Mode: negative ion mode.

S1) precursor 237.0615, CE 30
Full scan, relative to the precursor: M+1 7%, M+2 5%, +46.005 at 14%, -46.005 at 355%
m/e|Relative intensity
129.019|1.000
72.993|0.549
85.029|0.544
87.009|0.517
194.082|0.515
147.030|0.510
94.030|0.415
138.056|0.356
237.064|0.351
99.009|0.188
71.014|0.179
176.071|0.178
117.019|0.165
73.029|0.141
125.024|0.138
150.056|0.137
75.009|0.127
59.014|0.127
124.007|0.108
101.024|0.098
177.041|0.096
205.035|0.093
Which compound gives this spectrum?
The ion is C8H13O8-. Estimated probability 1.00. Observed at 50 s.
Assigned peaks: 59.014: C2H3O2- | 71.014: C3H3O2- | 72.993: C2HO3- | 73.029: C3H5O2- | 75.009: C2H3O3- | 85.029: C4H5O2- | 87.009: C3H3O3- | 99.009: C4H3O3- | 101.024: C4H5O3- | 117.019: C4H5O4- | 125.024: C6H5O3- | 129.019: C5H5O4- | 147.030: C5H7O5- loss of C3H6O3 | 177.041: C6H9O6- loss of C2H4O2 | 205.035: C7H9O7- loss of CH4O | 237.064: C8H13O8- (precursor)

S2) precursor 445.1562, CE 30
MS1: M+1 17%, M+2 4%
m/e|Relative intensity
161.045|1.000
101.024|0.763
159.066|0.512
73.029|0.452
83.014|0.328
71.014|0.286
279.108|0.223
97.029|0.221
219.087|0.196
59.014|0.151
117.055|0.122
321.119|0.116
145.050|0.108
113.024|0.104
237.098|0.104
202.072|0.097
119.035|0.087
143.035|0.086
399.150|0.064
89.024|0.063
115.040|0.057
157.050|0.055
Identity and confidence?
The ion is C16H29O14-. Class: Organooxygen compounds. Estimated probability 0.99. Observed at 51 s.
Assigned peaks: 59.014: C2H3O2- | 71.014: C3H3O2- | 73.029: C3H5O2- | 83.014: C4H3O2- | 89.024: C3H5O3- | 97.029: C5H5O2- | 101.024: C4H5O3- | 113.024: C5H5O3- | 115.040: C5H7O3- | 117.055: C5H9O3- | 119.035: C4H7O4- | 143.035: C6H7O4- | 145.050: C6H9O4- | 157.050: C7H9O4- | 159.066: C7H11O4- | 161.045: C6H9O5- | 219.087: C9H15O6- | 237.098: C9H17O7- | 279.108: C11H19O8- | 321.119: C13H21O9- | 399.150: C15H27O12- loss of CH2O2

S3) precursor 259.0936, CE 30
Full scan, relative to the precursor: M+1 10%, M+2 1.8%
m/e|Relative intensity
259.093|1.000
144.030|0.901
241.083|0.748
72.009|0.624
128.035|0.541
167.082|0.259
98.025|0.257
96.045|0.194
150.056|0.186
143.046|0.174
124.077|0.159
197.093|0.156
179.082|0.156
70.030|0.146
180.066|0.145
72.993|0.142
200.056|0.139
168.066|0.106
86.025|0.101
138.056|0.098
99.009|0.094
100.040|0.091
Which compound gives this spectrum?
The ion is C10H15N2O6-. Class: Carboxylic acids and derivatives. Estimated probability 1.00. Observed at 51 s.
Assigned peaks: 70.030: C3H4NO- | 72.009: C2H2NO2- | 72.993: C2HO3- | 86.025: C3H4NO2- | 96.045: C5H6NO- | 98.025: C4H4NO2- | 99.009: C4H3O3- | 100.040: C4H6NO2- | 124.077: C7H10NO- | 128.035: C5H6NO3- | 138.056: C7H8NO2- | 143.046: C5H7N2O3- | 144.030: C5H6NO4- | 150.056: C8H8NO2- | 167.082: C8H11N2O2- loss of C2H4O4 | 168.066: C8H10NO3- loss of C2H5NO3 | 179.082: C9H11N2O2- loss of CH4O4 | 180.066: C9H10NO3- loss of CH5NO3 | 197.093: C9H13N2O3- loss of CH2O3 | 200.056: C8H10NO5- loss of C2H5NO | 241.083: C10H13N2O5- loss of H2O | 259.093: C10H15N2O6- (precursor)

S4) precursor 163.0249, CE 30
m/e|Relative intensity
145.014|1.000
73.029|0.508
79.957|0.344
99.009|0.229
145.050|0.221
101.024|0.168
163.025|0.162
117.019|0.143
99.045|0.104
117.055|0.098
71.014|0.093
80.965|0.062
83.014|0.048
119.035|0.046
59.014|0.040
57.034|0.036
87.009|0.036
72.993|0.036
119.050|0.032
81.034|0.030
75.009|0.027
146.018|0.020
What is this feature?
The ion is C5H7O6-. Estimated probability 1.00. Observed at 51 s.
Assigned peaks: 71.014: C3H3O2- loss of C2H4O4 | 73.029: C3H5O2- loss of C2H2O4 | 83.014: C4H3O2- loss of CH4O4 | 99.009: C4H3O3- loss of CH2O2 + H2O | 101.024: C4H5O3- loss of CH2O3 | 117.019: C4H5O4- loss of CH2O2 | 119.035: C4H7O4- loss of CO2 | 145.014: C5H5O5- loss of H2O | 163.025: C5H7O6- (precursor)

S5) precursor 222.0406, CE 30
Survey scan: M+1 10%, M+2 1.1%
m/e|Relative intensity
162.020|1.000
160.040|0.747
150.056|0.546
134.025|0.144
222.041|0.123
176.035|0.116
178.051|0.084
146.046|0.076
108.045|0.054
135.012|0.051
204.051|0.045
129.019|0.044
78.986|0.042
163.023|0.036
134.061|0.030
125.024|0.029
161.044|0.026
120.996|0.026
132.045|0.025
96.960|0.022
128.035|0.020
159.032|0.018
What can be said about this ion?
The ion is C10H8NO5-. Estimated probability 1.00. Observed at 53 s.
Assigned peaks: 108.045: C6H6NO- | 129.019: C5H5O4- loss of C5H3NO | 134.025: C7H4NO2- loss of C3H4O3 | 150.056: C8H8NO2- loss of C2O3 | 160.040: C9H6NO2- loss of CH2O3 | 176.035: C9H6NO3- loss of CH2O2 | 178.051: C9H8NO3- loss of CO2 | 222.041: C10H8NO5- (precursor)

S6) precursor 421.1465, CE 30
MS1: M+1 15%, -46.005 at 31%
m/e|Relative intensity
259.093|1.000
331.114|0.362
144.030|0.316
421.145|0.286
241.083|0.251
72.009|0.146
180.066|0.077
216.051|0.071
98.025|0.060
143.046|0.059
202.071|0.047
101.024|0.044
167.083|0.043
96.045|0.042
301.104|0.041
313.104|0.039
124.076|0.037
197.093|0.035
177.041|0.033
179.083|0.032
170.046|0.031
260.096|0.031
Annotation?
The ion is C16H25N2O11-. Estimated probability 0.99. Observed at 54 s.
Assigned peaks: 72.009: C2H2NO2- | 96.045: C5H6NO- | 98.025: C4H4NO2- | 101.024: C4H5O3- | 143.046: C5H7N2O3- | 144.030: C5H6NO4- | 167.083: C8H11N2O2- | 180.066: C9H10NO3- | 202.071: C8H12NO5- | 216.051: C8H10NO6- | 241.083: C10H13N2O5- | 259.093: C10H15N2O6- | 301.104: C12H17N2O7- | 331.114: C13H19N2O8- loss of C3H6O3 | 421.145: C16H25N2O11- (precursor)

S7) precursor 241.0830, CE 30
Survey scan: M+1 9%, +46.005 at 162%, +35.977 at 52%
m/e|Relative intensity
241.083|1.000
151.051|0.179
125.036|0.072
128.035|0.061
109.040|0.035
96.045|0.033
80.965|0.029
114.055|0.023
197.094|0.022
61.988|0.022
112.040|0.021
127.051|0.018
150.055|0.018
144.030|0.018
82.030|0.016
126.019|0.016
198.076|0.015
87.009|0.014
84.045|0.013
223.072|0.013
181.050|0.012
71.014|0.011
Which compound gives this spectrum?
The ion is C10H13N2O5-. Estimated probability 1.00. Observed at 54 s.
Assigned peaks: 71.014: C3H3O2- | 82.030: C4H4NO- | 84.045: C4H6NO- | 87.009: C3H3O3- | 96.045: C5H6NO- | 109.040: C5H5N2O- | 112.040: C5H6NO2- | 114.055: C5H8NO2- | 125.036: C5H5N2O2- | 126.019: C5H4NO3- | 127.051: C5H7N2O2- | 128.035: C5H6NO3- | 144.030: C5H6NO4- loss of C5H7NO | 150.055: C8H8NO2- loss of C2H5NO3 | 151.051: C7H7N2O2- loss of C3H6O3 | 181.050: C9H9O4- loss of CH4N2O | 197.094: C9H13N2O3- loss of CO2 | 198.076: C9H12NO4- loss of HNCO | 223.072: C10H11N2O4- loss of H2O | 241.083: C10H13N2O5- (precursor)

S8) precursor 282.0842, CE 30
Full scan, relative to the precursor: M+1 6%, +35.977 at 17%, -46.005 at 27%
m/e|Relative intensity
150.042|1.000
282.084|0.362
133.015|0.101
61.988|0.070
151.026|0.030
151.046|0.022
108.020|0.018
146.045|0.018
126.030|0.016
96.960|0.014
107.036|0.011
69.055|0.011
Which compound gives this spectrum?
The ion is C10H12N5O5-. Estimated probability 1.00. Observed at 54 s.
Assigned peaks: 150.042: C5H4N5O- | 282.084: C10H12N5O5- (precursor)

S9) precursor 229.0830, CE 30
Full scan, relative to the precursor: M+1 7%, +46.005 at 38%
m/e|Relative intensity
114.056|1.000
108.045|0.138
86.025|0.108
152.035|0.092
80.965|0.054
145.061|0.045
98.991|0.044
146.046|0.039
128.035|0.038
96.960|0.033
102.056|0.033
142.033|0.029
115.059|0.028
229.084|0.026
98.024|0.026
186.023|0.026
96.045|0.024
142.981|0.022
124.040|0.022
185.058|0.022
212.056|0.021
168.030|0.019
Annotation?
Ion C9H13N2O5-, likely [M-H]- of C9H14N2O5; structure open. Class: Carboxylic acids and derivatives. Estimated probability 0.94. Observed at 54 s.
Assigned peaks: 86.025: C3H4NO2- | 108.045: C6H6NO- | 114.056: C5H8NO2- | 145.061: C5H9N2O3- loss of C4H4O2 | 152.035: C7H6NO3- loss of C2H7NO2 | 229.084: C9H13N2O5- (precursor)
Ranked candidates for C9H14N2O5 [M-H]-: Aspartyl-proline, NC(CC(=O)O)C(=O)N1CCCC1C(=O)O, p=48% | other, p=52%

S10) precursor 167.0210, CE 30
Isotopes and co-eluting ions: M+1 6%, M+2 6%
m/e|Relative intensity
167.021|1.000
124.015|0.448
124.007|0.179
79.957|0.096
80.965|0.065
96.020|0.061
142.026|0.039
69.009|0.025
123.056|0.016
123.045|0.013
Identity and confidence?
Ion C5H3N4O3-, likely [M-H]- of C5H4N4O3; structure open. Estimated probability 0.99. Observed at 55 s.
Assigned peaks: 69.009: C2HN2O- loss of C3H2N2O2 | 96.020: C3H2N3O- loss of C2HNO2 | 124.015: C4H2N3O2- loss of HNCO | 167.021: C5H3N4O3- (precursor)
Ranked candidates for C5H4N4O3 [M-H]-: Uric acid, O=c1[nH]c(=O)c2[nH]c(O)nc2[nH]1, p=25% | 7-oxido-3,7-dihydropurin-7-ium-2,6-dione, O=c1[nH]c2c(c(=O)[nH]1)[NH+]([O-])C=N2, p=5% | other, p=70%

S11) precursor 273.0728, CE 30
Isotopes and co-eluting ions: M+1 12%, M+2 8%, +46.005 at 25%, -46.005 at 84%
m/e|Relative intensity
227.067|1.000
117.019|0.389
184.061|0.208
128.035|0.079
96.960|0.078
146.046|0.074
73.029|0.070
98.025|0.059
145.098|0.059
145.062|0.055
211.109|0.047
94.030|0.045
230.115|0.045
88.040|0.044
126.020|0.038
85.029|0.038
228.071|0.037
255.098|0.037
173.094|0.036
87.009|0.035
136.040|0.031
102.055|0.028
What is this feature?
The ion is C10H13N2O7-. Estimated probability 0.98. Observed at 55 s.
Assigned peaks: 73.029: C3H5O2- | 88.040: C3H6NO2- | 94.030: C5H4NO- | 98.025: C4H4NO2- | 117.019: C4H5O4- | 128.035: C5H6NO3- | 145.062: C5H9N2O3- | 146.046: C5H8NO4- | 184.061: C8H10NO4- loss of C2H3NO3 | 227.067: C9H11N2O5- loss of CH2O2

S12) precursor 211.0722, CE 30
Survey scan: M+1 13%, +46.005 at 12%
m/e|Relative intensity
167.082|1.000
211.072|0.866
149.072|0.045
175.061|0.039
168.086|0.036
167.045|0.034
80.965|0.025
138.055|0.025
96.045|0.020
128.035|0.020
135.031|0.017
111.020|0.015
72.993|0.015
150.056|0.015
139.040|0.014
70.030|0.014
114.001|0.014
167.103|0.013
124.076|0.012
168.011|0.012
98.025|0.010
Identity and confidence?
Ion C9H11N2O4-, likely [M-H]- of C9H12N2O4; structure open. Estimated probability 0.97. Observed at 55 s.
Assigned peaks: 149.072: C8H9N2O- loss of CH2O3 | 167.082: C8H11N2O2- loss of CO2 | 211.072: C9H11N2O4- (precursor)

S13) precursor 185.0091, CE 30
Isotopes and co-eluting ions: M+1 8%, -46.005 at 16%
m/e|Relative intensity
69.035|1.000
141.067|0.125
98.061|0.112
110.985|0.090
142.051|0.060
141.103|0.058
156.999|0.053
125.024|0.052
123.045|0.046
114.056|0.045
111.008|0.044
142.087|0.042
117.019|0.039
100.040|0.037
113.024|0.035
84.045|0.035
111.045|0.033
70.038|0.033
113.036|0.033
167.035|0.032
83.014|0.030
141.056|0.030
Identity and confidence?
The ion is C7H5O6-. Estimated probability 0.99. Observed at 56 s.
Assigned peaks: 69.035: C4H5O- | 111.008: C5H3O3- loss of C2H2O3

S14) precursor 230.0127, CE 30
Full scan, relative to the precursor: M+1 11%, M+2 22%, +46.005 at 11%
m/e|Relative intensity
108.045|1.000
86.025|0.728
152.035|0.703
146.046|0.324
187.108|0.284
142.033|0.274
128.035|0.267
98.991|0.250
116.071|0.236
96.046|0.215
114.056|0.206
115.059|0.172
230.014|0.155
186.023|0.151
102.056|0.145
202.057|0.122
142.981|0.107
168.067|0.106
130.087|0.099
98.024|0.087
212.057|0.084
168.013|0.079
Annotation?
Ion C8H8NO5S-, likely [M-H]- of C8H9NO5S; structure open. Class: Carboxylic acids and derivatives. Estimated probability 0.95. Observed at 56 s.
Assigned peaks: 86.025: C3H4NO2- | 96.046: C5H6NO- | 98.024: C4H4NO2- | 98.991: C4H3OS- | 108.045: C6H6NO- | 114.056: C5H8NO2- | 128.035: C5H6NO3- | 142.033: C6H8NOS- loss of C2O4 | 142.981: C5H3O3S- loss of C3H5NO2 | 152.035: C7H6NO3- loss of CH2O2S | 168.013: C7H6NO2S- loss of CH2O3 | 186.023: C7H8NO3S- loss of CO2 | 230.014: C8H8NO5S- (precursor)

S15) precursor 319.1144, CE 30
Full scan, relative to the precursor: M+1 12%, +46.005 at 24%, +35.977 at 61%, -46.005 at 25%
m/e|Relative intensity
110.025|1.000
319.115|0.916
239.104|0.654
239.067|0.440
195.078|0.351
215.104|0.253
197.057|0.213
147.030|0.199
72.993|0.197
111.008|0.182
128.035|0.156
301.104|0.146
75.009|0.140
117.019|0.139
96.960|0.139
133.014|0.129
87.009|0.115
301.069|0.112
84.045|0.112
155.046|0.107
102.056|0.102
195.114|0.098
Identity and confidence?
Ion formula probably C12H19N2O8-. Estimated probability 0.59. Observed at 56 s.
Assigned peaks: 72.993: C2HO3- | 75.009: C2H3O3- | 84.045: C4H6NO- | 87.009: C3H3O3- | 102.056: C4H8NO2- | 110.025: C5H4NO2- | 111.008: C5H3O3- | 117.019: C4H5O4- | 128.035: C5H6NO3- | 133.014: C4H5O5- | 147.030: C5H7O5- | 155.046: C6H7N2O3- | 195.078: C9H11N2O3- | 195.114: C10H15N2O2- | 197.057: C8H9N2O4- | 215.104: C9H15N2O4- | 239.067: C10H11N2O5- loss of C2H8O3 | 239.104: C11H15N2O4- loss of CH4O4 | 301.104: C12H17N2O7- loss of H2O | 319.115: C12H19N2O8- (precursor)

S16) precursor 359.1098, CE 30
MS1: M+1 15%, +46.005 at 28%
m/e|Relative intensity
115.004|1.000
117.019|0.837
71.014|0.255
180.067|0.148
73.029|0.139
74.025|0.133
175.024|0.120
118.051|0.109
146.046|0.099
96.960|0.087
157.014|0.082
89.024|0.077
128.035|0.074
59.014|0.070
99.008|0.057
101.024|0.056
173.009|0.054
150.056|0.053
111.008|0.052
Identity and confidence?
Ion formula probably C14H19N2O9-. Another ion of the same compound would help confirm this. Estimated probability 0.79. Observed at 57 s.
Assigned peaks: 59.014: C2H3O2- | 71.014: C3H3O2- | 73.029: C3H5O2- | 74.025: C2H4NO2- | 89.024: C3H5O3- | 99.008: C4H3O3- | 101.024: C4H5O3- | 111.008: C5H3O3- | 115.004: C4H3O4- | 117.019: C4H5O4- | 118.051: C4H8NO3- | 128.035: C5H6NO3- | 146.046: C5H8NO4- | 150.056: C8H8NO2- | 157.014: C6H5O5- | 173.009: C6H5O6- | 175.024: C6H7O6- | 180.067: C9H10NO3-

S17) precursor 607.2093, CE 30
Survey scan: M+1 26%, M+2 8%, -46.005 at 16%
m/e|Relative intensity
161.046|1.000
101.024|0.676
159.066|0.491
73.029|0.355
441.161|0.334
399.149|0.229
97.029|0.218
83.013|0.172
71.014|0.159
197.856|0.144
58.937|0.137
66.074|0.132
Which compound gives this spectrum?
The ion is C22H39O19-. Class: Organooxygen compounds. Estimated probability 0.97. Observed at 57 s.
Assigned peaks: 71.014: C3H3O2- | 73.029: C3H5O2- | 83.013: C4H3O2- | 97.029: C5H5O2- | 101.024: C4H5O3- | 159.066: C7H11O4- | 161.046: C6H9O5- | 399.149: C15H27O12- | 441.161: C17H29O13-

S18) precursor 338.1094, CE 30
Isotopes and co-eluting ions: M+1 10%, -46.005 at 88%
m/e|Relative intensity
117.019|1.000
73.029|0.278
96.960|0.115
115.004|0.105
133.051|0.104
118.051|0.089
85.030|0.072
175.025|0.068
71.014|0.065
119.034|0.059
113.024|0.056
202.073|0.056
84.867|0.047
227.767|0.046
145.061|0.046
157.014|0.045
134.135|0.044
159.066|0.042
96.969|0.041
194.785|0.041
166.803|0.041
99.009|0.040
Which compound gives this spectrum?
Ion formula probably C12H20NO10-. Estimated probability 0.71. Observed at 57 s.
Assigned peaks: 71.014: C3H3O2- | 73.029: C3H5O2- | 85.030: C4H5O2- | 113.024: C5H5O3- | 115.004: C4H3O4- | 117.019: C4H5O4- | 118.051: C4H8NO3- | 119.034: C4H7O4- | 133.051: C5H9O4- | 157.014: C6H5O5- | 159.066: C7H11O4- | 175.025: C6H7O6-

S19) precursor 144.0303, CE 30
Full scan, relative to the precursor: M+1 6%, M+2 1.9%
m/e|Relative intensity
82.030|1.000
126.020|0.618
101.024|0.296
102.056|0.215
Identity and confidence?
Ion C5H6NO4-, likely [M-H]- of C5H7NO4; structure open. Estimated probability 0.97. Observed at 61 s.
Assigned peaks: 82.030: C4H4NO- loss of CH2O3 | 101.024: C4H5O3- loss of HNCO | 126.020: C5H4NO3- loss of H2O
Ranked candidates for C5H7NO4 [M-H]-: alpha-Ketoglutaramate, NC(=O)CCC(=O)C(=O)O, p=12% | 4-hydroxy-5-oxopyrrolidine-2-carboxylic acid, O=C1NC(C(=O)O)CC1O, p=10% | other, p=78%

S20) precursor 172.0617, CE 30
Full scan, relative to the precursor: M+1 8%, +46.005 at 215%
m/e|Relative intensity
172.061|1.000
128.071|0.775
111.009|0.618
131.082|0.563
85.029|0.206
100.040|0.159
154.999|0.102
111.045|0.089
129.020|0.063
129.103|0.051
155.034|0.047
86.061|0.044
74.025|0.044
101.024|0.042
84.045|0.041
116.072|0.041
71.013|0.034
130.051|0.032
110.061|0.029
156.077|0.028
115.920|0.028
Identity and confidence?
Ion C7H10NO4-, likely [M-H]- of C7H11NO4; structure open. Estimated probability 0.91. Observed at 61 s.
Assigned peaks: 71.013: C3H3O2- | 74.025: C2H4NO2- loss of C5H6O2 | 84.045: C4H6NO- loss of C3H4O3 | 85.029: C4H5O2- loss of C3H5NO2 | 86.061: C4H8NO- loss of C3H2O3 | 100.040: C4H6NO2- loss of C3H4O2 | 101.024: C4H5O3- loss of C3H5NO | 111.009: C5H3O3- loss of C2H7NO | 111.045: C6H7O2- loss of CH3NO2 | 116.072: C5H10NO2- loss of C2O2 | 128.071: C6H10NO2- loss of CO2 | 129.020: C5H5O4- loss of C2H5N | 130.051: C5H8NO3- loss of C2H2O | 155.034: C7H7O4- loss of NH3 | 172.061: C7H10NO4- (precursor)

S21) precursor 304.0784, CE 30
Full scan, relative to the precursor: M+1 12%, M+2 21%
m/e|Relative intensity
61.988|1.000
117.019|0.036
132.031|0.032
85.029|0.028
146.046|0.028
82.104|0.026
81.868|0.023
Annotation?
Formula only (level 4): ion C10H14N3O8-; adduct uncertain. Observed at 61 s.

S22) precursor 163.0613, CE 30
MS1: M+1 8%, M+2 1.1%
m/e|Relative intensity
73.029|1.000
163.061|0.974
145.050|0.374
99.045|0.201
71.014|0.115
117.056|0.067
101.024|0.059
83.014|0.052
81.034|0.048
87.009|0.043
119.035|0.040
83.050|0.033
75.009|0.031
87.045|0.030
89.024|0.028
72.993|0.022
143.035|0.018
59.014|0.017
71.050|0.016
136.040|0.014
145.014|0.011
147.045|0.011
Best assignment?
The ion is C6H11O5-. Estimated probability 1.00. Observed at 76 s.
Assigned peaks: 71.014: C3H3O2- loss of C3H8O3 | 73.029: C3H5O2- loss of C3H6O3 | 81.034: C5H5O- loss of CH6O4 | 83.014: C4H3O2- loss of C2H8O3 | 87.009: C3H3O3- loss of C3H8O2 | 99.045: C5H7O2- loss of CH2O2 + H2O | 101.024: C4H5O3- loss of C2H6O2 | 117.056: C5H9O3- loss of CH2O2 | 145.050: C6H9O4- loss of H2O | 163.061: C6H11O5- (precursor)

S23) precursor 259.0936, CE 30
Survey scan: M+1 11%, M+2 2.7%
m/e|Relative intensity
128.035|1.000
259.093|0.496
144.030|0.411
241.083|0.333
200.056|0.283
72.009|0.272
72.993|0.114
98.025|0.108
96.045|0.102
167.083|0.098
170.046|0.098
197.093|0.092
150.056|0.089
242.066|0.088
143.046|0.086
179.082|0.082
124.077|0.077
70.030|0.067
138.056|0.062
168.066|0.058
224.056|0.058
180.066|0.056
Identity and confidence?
Ion C10H15N2O6-, likely [M-H]- of C10H16N2O6; structure open. Class: Carboxylic acids and derivatives. Estimated probability 0.98. Observed at 77 s.
Assigned peaks: 70.030: C3H4NO- | 72.009: C2H2NO2- | 72.993: C2HO3- | 96.045: C5H6NO- | 98.025: C4H4NO2- | 124.077: C7H10NO- | 128.035: C5H6NO3- | 138.056: C7H8NO2- | 143.046: C5H7N2O3- | 144.030: C5H6NO4- | 150.056: C8H8NO2- | 167.083: C8H11N2O2- loss of C2H4O4 | 168.066: C8H10NO3- loss of C2H5NO3 | 170.046: C7H8NO4- loss of C3H7NO2 | 179.082: C9H11N2O2- loss of CH4O4 | 180.066: C9H10NO3- loss of CH5NO3 | 197.093: C9H13N2O3- loss of CH2O3 | 200.056: C8H10NO5- loss of C2H5NO | 224.056: C10H10NO5- loss of H2O + NH3 | 241.083: C10H13N2O5- loss of H2O | 242.066: C10H12NO6- loss of NH3 | 259.093: C10H15N2O6- (precursor)
Ranked candidates for C10H16N2O6 [M-H]-: NC(CC(O)C(=O)NC1=C(CO)COC1)C(=O)O, p=6% | Oxypinnatanine, NC(CC(O)C(=O)NC1OCC=C1CO)C(=O)O, p=6% | other, p=88%

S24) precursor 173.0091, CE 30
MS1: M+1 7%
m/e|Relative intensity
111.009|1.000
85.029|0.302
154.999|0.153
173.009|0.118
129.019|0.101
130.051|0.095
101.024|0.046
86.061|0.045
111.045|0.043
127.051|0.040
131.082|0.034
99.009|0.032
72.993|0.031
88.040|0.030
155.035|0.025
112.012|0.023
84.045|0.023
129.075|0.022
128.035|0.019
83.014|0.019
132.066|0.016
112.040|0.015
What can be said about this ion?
Ion C6H5O6-, likely [M-H]- of C6H6O6; structure open. Estimated probability 0.94. Observed at 77 s.
Assigned peaks: 85.029: C4H5O2- loss of C2O4 | 101.024: C4H5O3- loss of C2O3 | 111.009: C5H3O3- loss of CH2O3 | 129.019: C5H5O4- loss of CO2 | 173.009: C6H5O6- (precursor)
Ranked candidates: 5-oxooxolane-2,3-dicarboxylic acid, O=C1CC(C(=O)O)C(C(=O)O)O1 as [M-H]-, p=13% | Citric acid, O=C(O)CC(O)(CC(=O)O)C(=O)O as [M-H-H2O]-, p=12% | O=C1OC2C(O)C(=O)OC2C1O as [M-H]-, p=6% | 7,8-dihydroxy-2,5-dioxabicyclo[2.2.2]octane-3,6-dione, O=C1OC2C(=O)OC1C(O)C2O as [M-H]-, p=6% | 3-(carboxymethyl)-4-oxooxetane-2-carboxylic acid, O=C(O)CC1C(=O)OC1C(=O)O as [M-H]-, p=5% | other, p=58%

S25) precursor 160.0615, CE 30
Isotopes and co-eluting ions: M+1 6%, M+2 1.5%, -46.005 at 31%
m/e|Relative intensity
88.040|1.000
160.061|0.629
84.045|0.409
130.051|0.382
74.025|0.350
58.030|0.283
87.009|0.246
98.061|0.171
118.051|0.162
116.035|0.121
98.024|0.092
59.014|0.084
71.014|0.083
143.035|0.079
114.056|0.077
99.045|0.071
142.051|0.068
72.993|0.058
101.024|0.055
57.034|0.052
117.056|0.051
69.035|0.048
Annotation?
The ion is C6H10NO4-. Class: Carboxylic acids and derivatives. Estimated probability 1.00. Observed at 77 s.
Assigned peaks: 57.034: C3H5O- | 58.030: C2H4NO- | 59.014: C2H3O2- | 69.035: C4H5O- loss of C2H5NO3 | 71.014: C3H3O2- loss of C3H7NO2 | 72.993: C2HO3- loss of C4H9NO | 74.025: C2H4NO2- loss of C4H6O2 | 84.045: C4H6NO- loss of C2H4O3 | 87.009: C3H3O3- loss of C3H7NO | 88.040: C3H6NO2- loss of C3H4O2 | 98.024: C4H4NO2- loss of C2H6O2 | 98.061: C5H8NO- loss of CH2O3 | 99.045: C5H7O2- loss of CH3NO2 | 101.024: C4H5O3- loss of C2H5NO | 114.056: C5H8NO2- loss of CH2O2 | 116.035: C4H6NO3- loss of C2H4O | 117.056: C5H9O3- loss of HNCO | 118.051: C4H8NO3- loss of C2H2O | 130.051: C5H8NO3- loss of CH2O | 142.051: C6H8NO3- loss of H2O | 143.035: C6H7O4- loss of NH3 | 160.061: C6H10NO4- (precursor)

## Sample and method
MS platform: Thermo Scientific Q Exactive Plus
